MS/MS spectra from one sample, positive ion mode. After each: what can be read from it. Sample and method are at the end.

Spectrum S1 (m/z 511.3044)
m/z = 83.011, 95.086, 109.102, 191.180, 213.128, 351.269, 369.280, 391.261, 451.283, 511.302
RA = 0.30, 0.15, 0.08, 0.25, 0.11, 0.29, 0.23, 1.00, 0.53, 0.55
assignment = C2H4NaO2+, C7H11+, C8H13+, C14H23+, C15H17O+, -, -, C25H36NaO2+, C27H40NaO4+ loss of C2H4O2, C29H44NaO6+ precursor
Result: C29H44O6, [M+Na]+, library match (level 2). SMILES COC(=O)C1OC=C2C(OC(C)=O)CC3C4(C)CCC5C(C)(C)CCCC5(C)C4CC(O)C3(C)C21. Retention time: 5.4 min.

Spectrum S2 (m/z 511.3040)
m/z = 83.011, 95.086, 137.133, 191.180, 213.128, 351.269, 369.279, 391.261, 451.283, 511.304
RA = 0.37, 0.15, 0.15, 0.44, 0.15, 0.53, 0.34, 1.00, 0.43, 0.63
assignment = C2H4NaO2+, C7H11+, C10H17+, C14H23+, C15H17O+, -, -, C25H36NaO2+, C27H40NaO4+ loss of C2H4O2, C29H44NaO6+ precursor
Result: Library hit: COC(=O)C1OC=C2C(OC(C)=O)CC3C4(C)CCC5C(C)(C)CCCC5(C)C4CC(O)C3(C)C21; C29H44O6; [M+Na]+. Isomers are not excluded. Retention time: 5.6 min.

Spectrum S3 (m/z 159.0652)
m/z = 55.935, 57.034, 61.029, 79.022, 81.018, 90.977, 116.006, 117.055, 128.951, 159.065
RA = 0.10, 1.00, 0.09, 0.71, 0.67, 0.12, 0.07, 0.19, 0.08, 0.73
assignment = -, C3H5O+, C2H5O2+ loss of C5H6O2, -, CH5O4+ loss of C6H6, -, -, C5H9O3+ loss of C2H2O, -, C7H11O4+ precursor
Result: Composition C7H11O4+; not identified further. Retention time: 0.8 min.

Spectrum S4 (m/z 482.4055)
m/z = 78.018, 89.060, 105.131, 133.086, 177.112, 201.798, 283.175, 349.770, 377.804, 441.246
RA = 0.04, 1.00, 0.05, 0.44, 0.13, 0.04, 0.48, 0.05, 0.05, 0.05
assignment = -, -, -, -, -, -, C12H27O7+, -, -, -
Result: Ion C25H56NO7+, likely [M+NH4]+ of C25H52O7; structure open. Retention time: 5.1 min.
Chance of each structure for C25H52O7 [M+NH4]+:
- CCCCCCCCCCCCCOCCOCCOCCOCCOCCOCCO: 0.28
- CCCCCCCCCCCC(C)OCCOCCOCCOCCOCCOCCO (in silico): 0.06
- not listed: 0.66

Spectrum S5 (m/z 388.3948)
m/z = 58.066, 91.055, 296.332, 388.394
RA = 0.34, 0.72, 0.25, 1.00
assignment = C3H8N+, C7H7+, C20H42N+ loss of C7H8, C27H50N+ precursor
Result: [M]+ of C27H50N: N-Benzyldimethylstearyl ammonium, CCCCCCCCCCCCCCCCCC[N+](C)(C)Cc1ccccc1, or an isomer much like it. Likely class: Benzene and substituted derivatives. Retention time: 5.4 min.
Chance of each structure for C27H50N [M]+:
- N-Benzyldimethylstearyl ammonium, CCCCCCCCCCCCCCCCCC[N+](C)(C)Cc1ccccc1: 0.97
- not listed: 0.03

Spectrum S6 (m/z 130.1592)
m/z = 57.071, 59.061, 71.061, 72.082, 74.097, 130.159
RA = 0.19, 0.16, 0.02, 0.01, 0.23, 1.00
assignment = C4H9+ loss of C4H11N, -, -, -, C4H12N+ loss of C4H8, C8H20N+ precursor
Result: Composition C8H20N+; not identified further. Likely class: Organonitrogen compounds. Retention time: 8.1 min.

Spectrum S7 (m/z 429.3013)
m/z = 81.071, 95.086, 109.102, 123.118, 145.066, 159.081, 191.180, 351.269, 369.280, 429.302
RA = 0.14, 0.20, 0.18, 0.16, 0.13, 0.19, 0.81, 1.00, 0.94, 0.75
assignment = C6H9+, C7H11+, C8H13+, C9H15+, C10H9O+, C11H11O+, C14H23+, C25H35O+ loss of C2H6O3, C25H37O2+ loss of C2H4O2, C27H41O4+ precursor
Result: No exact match. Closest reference: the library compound, COC(=O)C1OC=C2C(OC(C)=O)CC3C4(C)CCC5C(C)(C)CCCC5(C)C4CC(O)C3(C)C21 ([M+H-H2O]+ 471.3105), shifted by -42.0106 (-C2H2O). That gives C27H41O4+. The scaffold is a hypothesis. Retention time: 5.5 min.

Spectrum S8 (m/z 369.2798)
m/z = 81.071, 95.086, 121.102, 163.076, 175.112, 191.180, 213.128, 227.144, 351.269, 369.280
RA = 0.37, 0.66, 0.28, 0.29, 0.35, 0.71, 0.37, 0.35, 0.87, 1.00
assignment = C6H9+, C7H11+, C9H13+, C10H11O2+, C12H15O+, C14H23+, C15H17O+, C16H19O+, C25H35O+ loss of H2O, C25H37O2+ precursor
Result: Composition C25H37O2+; not identified further. Retention time: 5.5 min.

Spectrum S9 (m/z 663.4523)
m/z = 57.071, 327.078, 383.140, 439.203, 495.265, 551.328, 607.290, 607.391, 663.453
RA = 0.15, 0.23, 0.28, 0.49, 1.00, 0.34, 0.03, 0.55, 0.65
assignment = -, -, C22H24O4P+, C26H32O4P+, C30H40O4P+, C34H48O4P+, -, C38H56O4P+ loss of C4H8, C42H64O4P+ precursor
Result: Formula C42H63O4P, ion [M+H]+. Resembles Tris(2,4-di-tert-butylphenyl)phosphate (O(c1ccc(C(C)(C)C)cc1C(C)(C)C)P(=O)(Oc1ccc(C(C)(C)C)cc1C(C)(C)C)Oc1ccc(C(C)(C)C)cc1C(C)(C)C) but not peak for peak; possibly an isomer. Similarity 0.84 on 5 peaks. Retention time: 8.1 min.

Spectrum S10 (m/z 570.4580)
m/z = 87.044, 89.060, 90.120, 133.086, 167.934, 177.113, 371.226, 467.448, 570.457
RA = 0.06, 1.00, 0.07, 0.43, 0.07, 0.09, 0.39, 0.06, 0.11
assignment = C4H7O2+, C4H9O2+, -, C6H13O3+, -, C8H17O4+, -, -, C29H64NO9+ precursor
Result: Ion C29H64NO9+, likely [M+NH4]+ of C29H60O9; structure open. Retention time: 5.2 min.
Chance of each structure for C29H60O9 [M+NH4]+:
- CCCCCCCCCCCC(C)OCCOCCOCCOCCOCCOCCOCCOCCO: 0.26
- CCCCCCCCCCCCCOCCOCCOCCOCCOCCOCCOCCOCCO: 0.14
- CCCCCCCCCCC(CC)OCCOCCOCCOCCOCCOCCOCCOCCO (in silico): 0.04
- CCCCCCC(CCCCCC)OCCOCCOCCOCCOCCOCCOCCOCCO (in silico): 0.03
- not listed: 0.53

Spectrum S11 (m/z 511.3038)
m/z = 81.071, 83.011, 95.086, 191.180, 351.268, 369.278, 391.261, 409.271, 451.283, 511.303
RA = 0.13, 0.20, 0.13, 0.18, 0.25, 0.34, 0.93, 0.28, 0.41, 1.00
assignment = C6H9+, C2H4NaO2+, C7H11+, C14H23+, -, -, C25H36NaO2+, C25H38NaO3+, C27H40NaO4+ loss of C2H4O2, C29H44NaO6+ precursor
Result: C29H44O6, [M+Na]+: COC(=O)C1OC=C2C(OC(C)=O)CC3C4(C)CCC5C(C)(C)CCCC5(C)C4CC(O)C3(C)C21 or an isomer (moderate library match). Retention time: 5.9 min.

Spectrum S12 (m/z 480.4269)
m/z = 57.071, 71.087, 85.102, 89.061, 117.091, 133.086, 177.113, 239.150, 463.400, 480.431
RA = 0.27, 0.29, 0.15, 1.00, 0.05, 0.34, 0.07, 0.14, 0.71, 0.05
assignment = C4H9+, C5H11+, C6H13+, -, C6H13O2+, -, -, C10H23O6+, C26H55O6+ loss of NH3, C26H58NO6+ precursor
Result: Ion C26H58NO6+, likely [M+NH4]+ of C26H54O6; structure open. Retention time: 6.4 min.
Chance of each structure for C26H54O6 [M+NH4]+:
- 2-[2-[2-[2-(2-hexadecoxyethoxy)ethoxy]ethoxy]ethoxy]ethanol, CCCCCCCCCCCCCCCCOCCOCCOCCOCCOCCO: 0.48
- not listed: 0.52

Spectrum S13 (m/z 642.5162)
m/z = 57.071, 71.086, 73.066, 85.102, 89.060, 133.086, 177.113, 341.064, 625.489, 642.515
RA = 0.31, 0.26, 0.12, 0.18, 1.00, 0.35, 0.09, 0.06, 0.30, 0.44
assignment = C4H9+, C5H11+, C4H9O+, C6H13+, C4H9O2+, C6H13O3+, C8H17O4+, -, C33H69O10+ loss of NH3, C33H72NO10+ precursor
Result: Ion C33H72NO10+, likely [M+NH4]+ of C33H68O10; structure open. Retention time: 6.0 min.
Chance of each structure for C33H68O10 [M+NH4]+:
- CCCCCCCCCCCCCCCOCCOCCOCCOCCOCCOCCOCCOCCOCCO: 0.30
- not listed: 0.70

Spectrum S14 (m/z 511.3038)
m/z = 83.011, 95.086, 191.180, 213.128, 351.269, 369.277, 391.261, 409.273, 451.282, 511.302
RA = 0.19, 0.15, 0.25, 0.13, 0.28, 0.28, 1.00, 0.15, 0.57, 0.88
assignment = C2H4NaO2+, C7H11+, C14H23+, C15H17O+, -, C23H38NaO2+, C25H36NaO2+, -, C27H40NaO4+ loss of C2H4O2, C29H44NaO6+ precursor
Result: [M+Na]+ of C29H44O6; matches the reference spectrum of C12(C)CCCC(C)(C)C1CCC1(C)C2CC(O)C2(C)C3C(=COC3C(=O)OC)C(OC(C)=O)CC12. No standard was run, so an isomer is possible. Retention time: 6.0 min.

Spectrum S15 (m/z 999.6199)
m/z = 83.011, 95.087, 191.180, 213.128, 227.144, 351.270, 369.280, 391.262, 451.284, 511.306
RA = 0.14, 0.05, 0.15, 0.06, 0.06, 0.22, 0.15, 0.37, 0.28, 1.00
assignment = C2H4NaO2+, C7H11+, C14H23+, C15H17O+, C16H19O+, -, -, -, -, -
Result: Composition C58H88NaO12+; not identified further. Likely class: Prenol lipids. Retention time: 5.5 min.

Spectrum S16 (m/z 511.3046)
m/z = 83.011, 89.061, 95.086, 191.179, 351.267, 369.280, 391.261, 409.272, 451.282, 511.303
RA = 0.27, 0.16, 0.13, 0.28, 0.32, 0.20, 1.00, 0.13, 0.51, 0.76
assignment = C2H4NaO2+, -, C7H11+, C14H23+, -, -, C25H36NaO2+, C25H38NaO3+, C27H40NaO4+ loss of C2H4O2, C29H44NaO6+ precursor
Result: Level 3: C29H44O6 | [M+Na]+ | COC(=O)C1OC=C2C(OC(C)=O)CC3C4(C)CCC5C(C)(C)CCCC5(C)C4CC(O)C3(C)C21 or isomer. Retention time: 6.0 min.

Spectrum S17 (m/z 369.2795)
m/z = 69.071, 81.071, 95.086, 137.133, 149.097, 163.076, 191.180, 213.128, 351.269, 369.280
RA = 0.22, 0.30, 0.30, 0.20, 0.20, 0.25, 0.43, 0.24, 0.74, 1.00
assignment = C5H9+, C6H9+, C7H11+, C10H17+, C10H13O+, C10H11O2+, C14H23+, C15H17O+, C25H35O+ loss of H2O, C25H37O2+ precursor
Result: Composition C25H37O2+; not identified further. Retention time: 5.5 min.

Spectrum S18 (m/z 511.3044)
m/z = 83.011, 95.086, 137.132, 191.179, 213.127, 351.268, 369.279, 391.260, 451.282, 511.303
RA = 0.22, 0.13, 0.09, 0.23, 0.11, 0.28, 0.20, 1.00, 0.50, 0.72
assignment = C2H4NaO2+, C7H11+, C10H17+, C14H23+, -, -, -, C25H36NaO2+, C27H40NaO4+ loss of C2H4O2, C29H44NaO6+ precursor
Result: C29H44O6, [M+Na]+, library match (level 2). SMILES COC(=O)C1OC=C2C(OC(C)=O)CC3C4(C)CCC5C(C)(C)CCCC5(C)C4CC(O)C3(C)C21 Isomers are not excluded. Retention time: 5.7 min.

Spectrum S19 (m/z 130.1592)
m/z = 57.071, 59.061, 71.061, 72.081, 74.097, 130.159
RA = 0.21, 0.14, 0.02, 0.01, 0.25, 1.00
assignment = C4H9+ loss of C4H11N, -, -, -, C4H12N+ loss of C4H8, C8H20N+ precursor
Result: Composition C8H20N+; not identified further. Retention time: 8.0 min.

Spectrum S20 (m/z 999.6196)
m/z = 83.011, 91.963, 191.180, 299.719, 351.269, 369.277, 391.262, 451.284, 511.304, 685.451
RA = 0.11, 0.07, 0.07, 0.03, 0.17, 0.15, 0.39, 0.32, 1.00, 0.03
assignment = C2H4NaO2+, -, C14H23+, -, -, -, -, -, -, -
Result: Composition C58H88NaO12+; not identified further. Retention time: 5.6 min.

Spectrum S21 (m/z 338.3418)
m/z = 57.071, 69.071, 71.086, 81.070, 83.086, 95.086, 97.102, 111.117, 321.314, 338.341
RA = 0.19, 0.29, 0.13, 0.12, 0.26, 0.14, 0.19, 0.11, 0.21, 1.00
assignment = C4H9+, C5H9+, C5H11+, C6H9+, C6H11+, C7H11+, C7H13+, C8H15+, C22H41O+ loss of NH3, C22H44NO+ precursor
Result: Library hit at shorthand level: FA 22:1 amide | C22H43NO | [M+H]+. Retention time: 6.7 min.

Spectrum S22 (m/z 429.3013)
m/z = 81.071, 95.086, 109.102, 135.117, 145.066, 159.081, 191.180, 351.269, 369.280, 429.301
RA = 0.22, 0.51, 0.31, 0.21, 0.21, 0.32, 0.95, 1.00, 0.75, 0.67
assignment = C6H9+, C7H11+, C8H13+, C10H15+, C10H9O+, C11H11O+, C14H23+, C25H35O+ loss of C2H6O3, C25H37O2+ loss of C2H4O2, C27H41O4+ precursor
Result: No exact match. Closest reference: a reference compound, COC(=O)C1OC=C2C(OC(C)=O)CC3C4(C)CCC5C(C)(C)CCCC5(C)C4CC(O)C3(C)C21 ([M+H-H2O]+ 471.3105), shifted by -42.0106 (-C2H2O). That gives C27H41O4+. The link is tentative. Retention time: 5.6 min.

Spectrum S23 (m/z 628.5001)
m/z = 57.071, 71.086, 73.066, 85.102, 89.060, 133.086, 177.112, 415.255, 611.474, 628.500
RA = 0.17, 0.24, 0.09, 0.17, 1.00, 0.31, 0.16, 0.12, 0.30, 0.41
assignment = C4H9+, C5H11+, C4H9O+, C6H13+, C4H9O2+, C6H13O3+, C8H17O4+, C18H39O10+, C32H67O10+ loss of NH3, C32H70NO10+ precursor
Result: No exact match. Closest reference: Polidocanol, CCCCCCCCCCCCOCCOCCOCCOCCOCCOCCOCCOCCOCCO ([M+NH4]+ 600.4681), shifted by +28.0313 (+C2H4). That gives C32H66O10 ([M+NH4]+). Likely change: C2H4 more (chain two carbons longer, or two methyls). The link is tentative. Retention time: 5.7 min.

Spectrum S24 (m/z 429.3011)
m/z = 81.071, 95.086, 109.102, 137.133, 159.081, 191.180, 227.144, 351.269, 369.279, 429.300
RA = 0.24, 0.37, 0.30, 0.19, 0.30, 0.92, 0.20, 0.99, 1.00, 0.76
assignment = C6H9+, C7H11+, C8H13+, C10H17+, C11H11O+, C14H23+, C16H19O+, C25H35O+ loss of C2H6O3, C25H37O2+ loss of C2H4O2, C27H41O4+ precursor
Result: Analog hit: a known compound | COC(=O)C1OC=C2C(OC(C)=O)CC3C4(C)CCC5C(C)(C)CCCC5(C)C4CC(O)C3(C)C21 | [M+H-H2O]+ | delta -42.0106 | -C2H2O. That gives C27H41O4+. The formula is firmer than the structure. Retention time: 5.5 min.

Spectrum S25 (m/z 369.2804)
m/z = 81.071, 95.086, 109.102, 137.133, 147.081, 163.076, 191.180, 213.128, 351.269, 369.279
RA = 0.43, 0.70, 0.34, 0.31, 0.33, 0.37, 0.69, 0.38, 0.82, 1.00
assignment = C6H9+, C7H11+, C8H13+, C10H17+, C10H11O+, C10H11O2+, C14H23+, C15H17O+, C25H35O+ loss of H2O, C25H37O2+ precursor
Result: Composition C25H37O2+; not identified further. Retention time: 5.5 min.

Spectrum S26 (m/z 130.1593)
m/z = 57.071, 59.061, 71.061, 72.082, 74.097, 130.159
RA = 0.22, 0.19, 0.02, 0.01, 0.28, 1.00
assignment = C4H9+ loss of C4H11N, -, -, -, C4H12N+ loss of C4H8, C8H20N+ precursor
Result: Composition C8H20N+; not identified further. Retention time: 8.1 min.

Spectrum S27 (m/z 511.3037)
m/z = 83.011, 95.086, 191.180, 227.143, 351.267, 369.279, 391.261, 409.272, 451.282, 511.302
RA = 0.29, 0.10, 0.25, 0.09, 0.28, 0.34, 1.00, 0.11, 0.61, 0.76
assignment = C2H4NaO2+, C7H11+, C14H23+, -, -, -, C25H36NaO2+, C25H38NaO3+, C27H40NaO4+ loss of C2H4O2, C29H44NaO6+ precursor
Result: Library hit: COC(=O)C1OC=C2C(OC(C)=O)CC3C4(C)CCC5C(C)(C)CCCC5(C)C4CC(O)C3(C)C21; C29H44O6; [M+Na]+. Retention time: 5.7 min.

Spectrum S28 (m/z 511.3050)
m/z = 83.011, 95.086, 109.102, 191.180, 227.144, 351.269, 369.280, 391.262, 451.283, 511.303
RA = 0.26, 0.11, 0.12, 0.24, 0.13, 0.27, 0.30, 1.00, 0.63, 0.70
assignment = C2H4NaO2+, C7H11+, C8H13+, C14H23+, C16H19O+, -, -, C25H36NaO2+, C27H40NaO4+ loss of C2H4O2, C29H44NaO6+ precursor
Result: Level 2: C29H44O6 | [M+Na]+ | COC(=O)C1OC=C2C(OC(C)=O)CC3C4(C)CCC5C(C)(C)CCCC5(C)C4CC(O)C3(C)C21. Retention time: 5.6 min.

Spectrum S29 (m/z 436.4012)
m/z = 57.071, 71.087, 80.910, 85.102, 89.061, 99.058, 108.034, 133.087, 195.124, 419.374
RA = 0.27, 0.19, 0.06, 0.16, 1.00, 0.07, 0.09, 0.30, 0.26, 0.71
assignment = C4H9+, C5H11+, -, C6H13+, -, -, -, -, C8H19O5+, C24H51O5+ loss of NH3
Result: Ion C24H54NO5+, likely [M+NH4]+ of C24H50O5; structure open. Retention time: 6.4 min.
Chance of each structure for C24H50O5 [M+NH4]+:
- 2-[2-[2-(2-hexadecoxyethoxy)ethoxy]ethoxy]ethanol, CCCCCCCCCCCCCCCCOCCOCCOCCOCCO: 0.49
- not listed: 0.51

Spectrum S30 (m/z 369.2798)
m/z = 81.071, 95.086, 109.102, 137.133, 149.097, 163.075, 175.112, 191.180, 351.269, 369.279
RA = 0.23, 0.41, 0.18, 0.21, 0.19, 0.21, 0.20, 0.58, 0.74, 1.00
assignment = C6H9+, C7H11+, C8H13+, C10H17+, C10H13O+, C10H11O2+, C12H15O+, C14H23+, C25H35O+ loss of H2O, C25H37O2+ precursor
Result: Composition C25H37O2+; not identified further. May be an in-source fragment of S24. Retention time: 5.4 min.

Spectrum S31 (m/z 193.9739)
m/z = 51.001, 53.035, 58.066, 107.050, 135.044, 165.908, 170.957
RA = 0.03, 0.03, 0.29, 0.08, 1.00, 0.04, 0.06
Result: No annotation. Retention time: 5.0 min.

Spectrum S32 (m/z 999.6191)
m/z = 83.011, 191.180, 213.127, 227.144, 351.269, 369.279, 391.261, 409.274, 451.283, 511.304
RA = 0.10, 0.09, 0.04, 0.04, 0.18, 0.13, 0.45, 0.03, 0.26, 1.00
assignment = C2H4NaO2+, C14H23+, -, -, -, -, C25H36NaO2+, -, -, -
Result: Composition C58H88NaO12+; not identified further. Retention time: 5.5 min.

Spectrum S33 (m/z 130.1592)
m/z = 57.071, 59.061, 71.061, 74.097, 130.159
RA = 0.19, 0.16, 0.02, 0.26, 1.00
assignment = C4H9+ loss of C4H11N, -, -, C4H12N+ loss of C4H8, C8H20N+ precursor
Result: Composition C8H20N+; not identified further. Retention time: 8.3 min.

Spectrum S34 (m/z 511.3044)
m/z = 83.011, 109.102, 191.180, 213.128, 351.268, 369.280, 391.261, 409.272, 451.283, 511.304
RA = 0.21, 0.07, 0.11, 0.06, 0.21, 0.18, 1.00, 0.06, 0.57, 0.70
assignment = C2H4NaO2+, C8H13+, C14H23+, C15H17O+, -, -, C25H36NaO2+, C25H38NaO3+, C27H40NaO4+ loss of C2H4O2, C29H44NaO6+ precursor
Result: [M+Na]+ of C29H44O6; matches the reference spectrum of COC(=O)C1OC=C2C(OC(C)=O)CC3C4(C)CCC5C(C)(C)CCCC5(C)C4CC(O)C3(C)C21. May be an in-source fragment of S32. Retention time: 5.5 min.

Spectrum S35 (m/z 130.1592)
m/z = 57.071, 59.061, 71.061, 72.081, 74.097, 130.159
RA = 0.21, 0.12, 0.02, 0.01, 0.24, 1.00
assignment = C4H9+ loss of C4H11N, -, -, -, C4H12N+ loss of C4H8, C8H20N+ precursor
Result: Composition C8H20N+; not identified further. Retention time: 7.6 min.

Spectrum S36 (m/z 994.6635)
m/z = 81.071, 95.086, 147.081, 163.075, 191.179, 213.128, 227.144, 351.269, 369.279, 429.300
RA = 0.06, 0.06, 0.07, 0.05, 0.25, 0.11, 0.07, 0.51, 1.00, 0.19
assignment = C6H9+, C7H11+, C10H11O+, C10H11O2+, C14H23+, C15H17O+, C16H19O+, C25H35O+, C25H37O2+, C27H41O4+
Result: Composition C58H92NO12+; not identified further. Another ion of the same compound would help confirm this. Retention time: 5.5 min.

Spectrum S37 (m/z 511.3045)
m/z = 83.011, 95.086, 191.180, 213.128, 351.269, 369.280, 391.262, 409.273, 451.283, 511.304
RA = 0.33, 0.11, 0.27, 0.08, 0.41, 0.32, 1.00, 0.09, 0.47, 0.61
assignment = C2H4NaO2+, C7H11+, C14H23+, C15H17O+, -, -, C25H36NaO2+, -, C27H40NaO4+ loss of C2H4O2, C29H44NaO6+ precursor
Result: Level 2: C29H44O6 | [M+Na]+ | O=C(OC)C1OC=C2C(OC(C)=O)CC3C4(C)CCC5C(C)(C)CCCC5(C)C4CC(O)C3(C)C21 Isomers are not excluded. May be an in-source fragment of S32. Retention time: 5.5 min.

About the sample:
Acquired on: LTQ Orbitrap
Preparation in this study: Pure compounds in plates analysed by LC-MS/MS on an LTQ Orbitrap.
Study design: A library of pure natural compounds isolated from plants by a pharmaceutical company was analysed by LC-MS/MS to build reference spectra. Each run is a different standard; there is no experimental comparison.
Run type: standard
Material: pure plant-derived natural compounds
Method: LTQ Orbitrap, LC-MS/MS
Project: MSMS-Chooser-[PF076-STDS-01]
Repository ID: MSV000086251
